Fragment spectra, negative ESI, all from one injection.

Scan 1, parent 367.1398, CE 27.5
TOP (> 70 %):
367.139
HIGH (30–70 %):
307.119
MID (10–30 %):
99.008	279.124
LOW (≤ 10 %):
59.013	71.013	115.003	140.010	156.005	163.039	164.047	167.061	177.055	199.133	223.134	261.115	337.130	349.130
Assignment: Composition C18H23O8-; not identified further. (p = 0.98).
Assigned peaks: 367.139 = C18H23O8- precursor; 349.130 = C18H21O7- (H2O lost); 337.130 = C17H21O7- (CH2O lost); 307.119 = C16H19O6- (C2H4O2 lost); 279.124 = C15H19O5- (C3H4O3 lost); 223.134 = C13H19O3- (C5H4O5 lost); 199.133 = C11H19O3- (C7H4O5 lost); 177.055 = C10H9O3- (C8H14O5 lost); 164.047 = C9H8O3-•

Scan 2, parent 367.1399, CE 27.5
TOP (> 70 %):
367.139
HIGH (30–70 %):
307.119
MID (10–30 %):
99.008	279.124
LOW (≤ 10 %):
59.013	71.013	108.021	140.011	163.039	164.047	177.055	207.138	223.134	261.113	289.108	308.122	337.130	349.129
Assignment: Composition C18H23O8-; not identified further. (p = 0.98).
Assigned peaks: 367.139 = C18H23O8- precursor; 349.129 = C18H21O7- (H2O lost); 337.130 = C17H21O7- (CH2O lost); 307.119 = C16H19O6- (C2H4O2 lost); 289.108 = C16H17O5- (C2H6O3 lost); 279.124 = C15H19O5- (C3H4O3 lost); 261.113 = C15H17O4- (C3H6O4 lost); 223.134 = C13H19O3- (C5H4O5 lost); 207.138 = C13H19O2- (C5H4O6 lost); 177.055 = C10H9O3- (C8H14O5 lost); 163.039 = C9H7O3-

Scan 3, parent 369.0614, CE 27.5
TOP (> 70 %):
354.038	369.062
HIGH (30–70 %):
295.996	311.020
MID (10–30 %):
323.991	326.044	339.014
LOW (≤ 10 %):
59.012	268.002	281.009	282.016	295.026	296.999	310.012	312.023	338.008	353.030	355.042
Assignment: Ion C19H13O8-, likely [M-H]- of C19H14O8; structure open. (p = 0.99).
Assigned peaks: 369.062 = C19H13O8- precursor; 354.038 = C18H10O8-•; 326.044 = C17H10O7-•
Possible structures for C19H14O8 [M-H]- (probability): Stemonone, COc1cc(O)c2c(=O)c3c(oc2c1)c(=O)oc1cc(OC)c(OC)cc13: 33%; COc1cc2c(=O)oc3c(C=O)c(OC)c(C)c4c(=O)oc(c1OC)c2c34: 4%; other: 63%

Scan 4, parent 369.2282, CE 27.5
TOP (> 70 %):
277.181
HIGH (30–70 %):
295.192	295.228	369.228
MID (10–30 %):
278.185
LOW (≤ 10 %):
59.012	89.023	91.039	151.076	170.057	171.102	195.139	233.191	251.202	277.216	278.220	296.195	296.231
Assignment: Composition C20H33O6-; not identified further. (p = 0.98).
Assigned peaks: 369.228 = C20H33O6- precursor; 295.228 = C18H31O3- (C2H2O3 lost); 295.192 = C17H27O4- (C3H6O2 lost); 277.181 = C17H25O3- (C3H8O3 lost); 195.139 = C12H19O2- (C8H14O4 lost)

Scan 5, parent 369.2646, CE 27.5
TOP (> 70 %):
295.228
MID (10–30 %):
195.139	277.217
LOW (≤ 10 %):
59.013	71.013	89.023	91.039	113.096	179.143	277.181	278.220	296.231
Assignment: Composition C21H37O5-; not identified further. (p = 1.00).
Assigned peaks: 295.228 = C18H31O3- (C3H6O2 lost); 277.217 = C18H29O2- (C3H8O3 lost); 195.139 = C12H19O2- (C9H18O3 lost)

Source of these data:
Source given for the study: Albizia julibrissin
Instrument: Q Exactive
Study: Reference metabolome of Albizia julibrissin, several tissues, redundant spectra removed
